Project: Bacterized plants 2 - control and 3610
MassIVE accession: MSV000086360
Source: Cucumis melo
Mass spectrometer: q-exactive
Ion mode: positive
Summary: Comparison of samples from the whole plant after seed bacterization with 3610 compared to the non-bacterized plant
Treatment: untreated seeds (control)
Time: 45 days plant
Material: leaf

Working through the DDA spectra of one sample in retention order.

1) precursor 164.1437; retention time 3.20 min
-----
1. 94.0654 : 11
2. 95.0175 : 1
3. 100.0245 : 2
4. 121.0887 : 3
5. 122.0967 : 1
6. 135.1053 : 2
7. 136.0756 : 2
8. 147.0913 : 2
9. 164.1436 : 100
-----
C11H18N+; most likely C11H17N as [M+H]+. No structure assigned. Estimated probability 0.99.
Annotated peaks: 94.0654 C6H8N+ | 121.0887 C8H11N+• | 122.0967 C8H12N+ | 135.1053 C9H13N+• | 164.1436 precursor

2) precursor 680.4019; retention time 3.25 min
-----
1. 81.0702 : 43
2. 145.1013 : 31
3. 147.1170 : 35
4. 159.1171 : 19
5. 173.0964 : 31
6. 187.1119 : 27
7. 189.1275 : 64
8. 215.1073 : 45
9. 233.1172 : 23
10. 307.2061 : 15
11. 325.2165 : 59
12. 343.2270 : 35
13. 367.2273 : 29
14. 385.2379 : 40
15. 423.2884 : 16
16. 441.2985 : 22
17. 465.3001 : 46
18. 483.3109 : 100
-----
C36H58NO11+; most likely C36H54O11 as [M+NH4]+. No structure assigned. Class: Steroids and steroid derivatives. Estimated probability 0.92.
Annotated peaks: 81.0702 C6H9+ | 145.1013 C11H13+ | 147.1170 C11H15+ | 159.1171 C12H15+ | 173.0964 C12H13O+ | 187.1119 C13H15O+ | 189.1275 C13H17O+ | 215.1073 C14H15O2+ | 233.1172 C14H17O3+ | 307.2061 C22H27O+ | 325.2165 C22H29O2+ | 343.2270 C22H31O3+ | 367.2273 C24H31O3+ | 385.2379 C24H33O4+ | 423.2884 C28H39O3+ | 441.2985 C28H41O4+ | 483.3109 C30H43O5+

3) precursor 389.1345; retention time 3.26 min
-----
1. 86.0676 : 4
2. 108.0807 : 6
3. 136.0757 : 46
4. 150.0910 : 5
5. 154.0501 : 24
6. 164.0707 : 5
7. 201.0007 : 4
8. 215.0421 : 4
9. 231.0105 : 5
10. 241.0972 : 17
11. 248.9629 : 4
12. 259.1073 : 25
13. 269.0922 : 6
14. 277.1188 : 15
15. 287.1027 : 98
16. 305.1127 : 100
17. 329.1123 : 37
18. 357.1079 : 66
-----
C19H21N2O7+; most likely C19H20N2O7 as [M+H]+. No structure assigned. Estimated probability 0.96.
Annotated peaks: 108.0807 C7H10N+ | 136.0757 C8H10NO+ | 150.0910 C9H12NO+ | 154.0501 C7H8NO3+ | 164.0707 C9H10NO2+ | 241.0972 C14H13N2O2+ | 259.1073 C14H15N2O3+ | 269.0922 C15H13N2O3+ | 277.1188 C14H17N2O4+ | 287.1027 C15H15N2O4+ | 305.1127 C15H17N2O5+ | 329.1123 C17H17N2O5+ | 357.1079 C18H17N2O6+

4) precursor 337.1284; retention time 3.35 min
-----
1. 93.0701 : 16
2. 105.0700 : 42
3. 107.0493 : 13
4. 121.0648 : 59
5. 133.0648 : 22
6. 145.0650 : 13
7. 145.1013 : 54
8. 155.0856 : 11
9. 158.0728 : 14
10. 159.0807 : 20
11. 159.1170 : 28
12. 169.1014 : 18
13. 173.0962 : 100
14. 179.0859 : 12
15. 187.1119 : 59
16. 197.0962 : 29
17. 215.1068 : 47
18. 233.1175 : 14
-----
The ion is C17H21O7+. Estimated probability 1.00.
Annotated peaks: 93.0701 C7H9+ | 105.0700 C8H9+ | 107.0493 C7H7O+ | 121.0648 C8H9O+ | 133.0648 C9H9O+ | 145.0650 C10H9O+ | 145.1013 C11H13+ | 155.0856 C12H11+ | 158.0728 C11H10O+• | 159.0807 C11H11O+ | 159.1170 C12H15+ | 169.1014 C13H13+ | 173.0962 C12H13O+ | 179.0859 C14H11+ | 187.1119 C13H15O+ | 197.0962 C14H13O+ | 215.1068 C14H15O2+ | 233.1175 C14H17O3+

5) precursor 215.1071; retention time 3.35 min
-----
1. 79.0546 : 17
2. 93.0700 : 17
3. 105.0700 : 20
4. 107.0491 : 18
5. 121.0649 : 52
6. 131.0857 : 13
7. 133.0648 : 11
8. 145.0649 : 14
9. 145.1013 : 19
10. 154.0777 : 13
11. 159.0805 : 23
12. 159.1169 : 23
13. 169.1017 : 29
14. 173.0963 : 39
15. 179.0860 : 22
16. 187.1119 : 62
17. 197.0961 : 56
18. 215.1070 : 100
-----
The ion is C14H15O2+. Estimated probability 1.00.
Annotated peaks: 79.0546 C6H7+ | 93.0700 C7H9+ | 105.0700 C8H9+ | 107.0491 C7H7O+ | 121.0649 C8H9O+ | 131.0857 C10H11+ | 133.0648 C9H9O+ | 145.0649 C10H9O+ | 145.1013 C11H13+ | 154.0777 C12H10+• | 159.0805 C11H11O+ | 159.1169 C12H15+ | 169.1017 C13H13+ | 173.0963 C12H13O+ | 179.0860 C14H11+ | 187.1119 C13H15O+ | 197.0961 C14H13O+ | 215.1070 precursor

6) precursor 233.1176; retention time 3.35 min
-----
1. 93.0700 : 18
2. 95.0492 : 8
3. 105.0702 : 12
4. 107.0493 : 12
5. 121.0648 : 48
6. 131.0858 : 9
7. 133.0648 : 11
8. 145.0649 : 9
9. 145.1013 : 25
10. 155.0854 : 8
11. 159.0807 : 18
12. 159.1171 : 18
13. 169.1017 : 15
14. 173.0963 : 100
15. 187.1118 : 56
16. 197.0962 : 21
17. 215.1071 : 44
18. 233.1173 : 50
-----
The ion is C14H17O3+. Estimated probability 1.00.
Annotated peaks: 93.0700 C7H9+ | 95.0492 C6H7O+ | 105.0702 C8H9+ | 107.0493 C7H7O+ | 121.0648 C8H9O+ | 131.0858 C10H11+ | 133.0648 C9H9O+ | 145.0649 C10H9O+ | 145.1013 C11H13+ | 155.0854 C12H11+ | 159.0807 C11H11O+ | 159.1171 C12H15+ | 169.1017 C13H13+ | 173.0963 C12H13O+ | 187.1118 C13H15O+ | 197.0962 C14H13O+ | 215.1071 C14H15O2+ | 233.1173 precursor

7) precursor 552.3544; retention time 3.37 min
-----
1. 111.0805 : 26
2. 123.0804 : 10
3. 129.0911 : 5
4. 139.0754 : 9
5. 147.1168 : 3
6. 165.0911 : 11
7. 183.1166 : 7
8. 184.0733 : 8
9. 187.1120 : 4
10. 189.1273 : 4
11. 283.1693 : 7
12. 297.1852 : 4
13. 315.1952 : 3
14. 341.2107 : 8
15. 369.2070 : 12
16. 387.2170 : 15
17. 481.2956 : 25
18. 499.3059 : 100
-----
C30H50NO8+; most likely C30H46O8 as [M+NH4]+. No structure assigned. Class: Steroids and steroid derivatives. Estimated probability 0.90.
Annotated peaks: 111.0805 C7H11O+ | 123.0804 C8H11O+ | 129.0911 C7H13O2+ | 139.0754 C8H11O2+ | 165.0911 C10H13O2+ | 183.1166 C14H15+ | 283.1693 C19H23O2+ | 481.2956 C30H41O5+ | 499.3059 C30H43O6+

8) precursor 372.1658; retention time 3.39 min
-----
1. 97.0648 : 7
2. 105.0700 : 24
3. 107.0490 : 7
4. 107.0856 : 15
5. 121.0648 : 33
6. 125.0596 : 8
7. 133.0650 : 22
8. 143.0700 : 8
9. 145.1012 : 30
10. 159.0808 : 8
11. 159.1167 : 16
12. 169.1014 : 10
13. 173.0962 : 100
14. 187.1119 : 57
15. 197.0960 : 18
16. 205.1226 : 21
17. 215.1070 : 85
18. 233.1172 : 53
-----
C17H26NO8+; most likely C17H22O8 as [M+NH4]+. No structure assigned. Estimated probability 0.97.
Annotated peaks: 97.0648 C6H9O+ | 105.0700 C8H9+ | 107.0490 C7H7O+ | 107.0856 C8H11+ | 121.0648 C8H9O+ | 125.0596 C7H9O2+ | 133.0650 C9H9O+ | 143.0700 C7H11O3+ | 145.1012 C11H13+ | 159.0808 C11H11O+ | 159.1167 C12H15+ | 169.1014 C13H13+ | 173.0962 C12H13O+ | 187.1119 C13H15O+ | 197.0960 C14H13O+ | 205.1226 C13H17O2+ | 215.1070 C14H15O2+ | 233.1172 C14H17O3+

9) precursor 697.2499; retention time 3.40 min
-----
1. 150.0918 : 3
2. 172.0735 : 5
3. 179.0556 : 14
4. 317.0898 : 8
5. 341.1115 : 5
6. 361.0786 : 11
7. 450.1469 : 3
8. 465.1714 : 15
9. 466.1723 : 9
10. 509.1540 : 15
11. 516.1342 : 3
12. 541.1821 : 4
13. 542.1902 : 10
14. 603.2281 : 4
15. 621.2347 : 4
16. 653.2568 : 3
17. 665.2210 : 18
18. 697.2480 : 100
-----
C35H38N4NaO10+; most likely C35H38N4O10 as [M+Na]+. No structure assigned. Class: Tetrapyrroles and derivatives. Estimated probability 0.96.
Annotated peaks: 150.0918 C9H12NO+ | 172.0735 C9H11NNaO+ | 317.0898 C17H14N2NaO3+ | 341.1115 C16H18N2NaO5+ | 653.2568 C34H38N4NaO8+ | 665.2210 C34H34N4NaO9+ | 697.2480 precursor

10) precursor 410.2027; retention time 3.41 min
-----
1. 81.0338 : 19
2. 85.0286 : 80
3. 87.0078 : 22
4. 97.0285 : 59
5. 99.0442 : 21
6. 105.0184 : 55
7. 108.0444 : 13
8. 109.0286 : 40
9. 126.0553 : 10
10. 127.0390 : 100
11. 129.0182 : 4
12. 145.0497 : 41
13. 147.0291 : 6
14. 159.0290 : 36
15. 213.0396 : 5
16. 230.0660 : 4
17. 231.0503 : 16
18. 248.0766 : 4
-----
C17H32NO10+; most likely C17H28O10 as [M+NH4]+. No structure assigned. Estimated probability 0.91.
Possible structures for C17H28O10 [M+NH4]+ (probability): CCCCCCCC(=O)OC1OC(COC(=O)CC(=O)O)C(O)C(O)C1O (in silico), p=19% | other, p=81%
Annotated peaks: 81.0338 C5H5O+ | 85.0286 C4H5O2+ | 87.0078 C3H3O3+ | 97.0285 C5H5O2+ | 99.0442 C5H7O2+ | 105.0184 C3H5O4+ | 109.0286 C6H5O2+ | 127.0390 C6H7O3+ | 129.0182 C5H5O4+ | 145.0497 C6H9O4+ | 147.0291 C5H7O5+ | 159.0290 C6H7O5+ | 213.0396 C9H9O6+ | 248.0766 C9H14NO7+

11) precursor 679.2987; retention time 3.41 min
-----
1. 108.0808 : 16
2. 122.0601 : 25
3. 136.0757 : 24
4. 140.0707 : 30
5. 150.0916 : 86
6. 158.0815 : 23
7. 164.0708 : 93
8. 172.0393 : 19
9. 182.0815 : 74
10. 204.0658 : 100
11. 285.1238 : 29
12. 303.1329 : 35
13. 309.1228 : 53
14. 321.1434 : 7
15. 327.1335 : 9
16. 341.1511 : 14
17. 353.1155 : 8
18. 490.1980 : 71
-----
C35H43N4O10+; most likely C35H42N4O10 as [M+H]+. No structure assigned. Class: Tetrapyrroles and derivatives. Estimated probability 0.94.
Annotated peaks: 108.0808 C7H10N+ | 122.0601 C7H8NO+ | 136.0757 C8H10NO+ | 140.0707 C7H10NO2+ | 150.0916 C9H12NO+ | 158.0815 C7H12NO3+ | 164.0708 C9H10NO2+ | 172.0393 C10H6NO2+ | 182.0815 C9H12NO3+ | 204.0658 C11H10NO3+ | 285.1238 C16H17N2O3+ | 303.1329 C16H19N2O4+ | 309.1228 C18H17N2O3+ | 321.1434 C16H21N2O5+ | 327.1335 C18H19N2O4+ | 341.1511 C19H21N2O4+ | 490.1980 C27H28N3O6+

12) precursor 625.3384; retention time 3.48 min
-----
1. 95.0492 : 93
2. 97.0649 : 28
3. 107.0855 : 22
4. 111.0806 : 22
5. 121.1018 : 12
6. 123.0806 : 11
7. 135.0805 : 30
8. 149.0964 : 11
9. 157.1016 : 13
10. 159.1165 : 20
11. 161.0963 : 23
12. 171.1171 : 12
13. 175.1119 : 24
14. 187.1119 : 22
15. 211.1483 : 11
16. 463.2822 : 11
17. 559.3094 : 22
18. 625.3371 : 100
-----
The ion is C36H49O9+. Estimated probability 0.91.
Annotated peaks: 95.0492 C6H7O+ | 97.0649 C6H9O+ | 107.0855 C8H11+ | 111.0806 C7H11O+ | 121.1018 C9H13+ | 123.0806 C8H11O+ | 135.0805 C9H11O+ | 149.0964 C10H13O+ | 157.1016 C12H13+ | 159.1165 C12H15+ | 161.0963 C11H13O+ | 171.1171 C13H15+ | 175.1119 C12H15O+ | 187.1119 C13H15O+ | 211.1483 C16H19+ | 625.3371 precursor
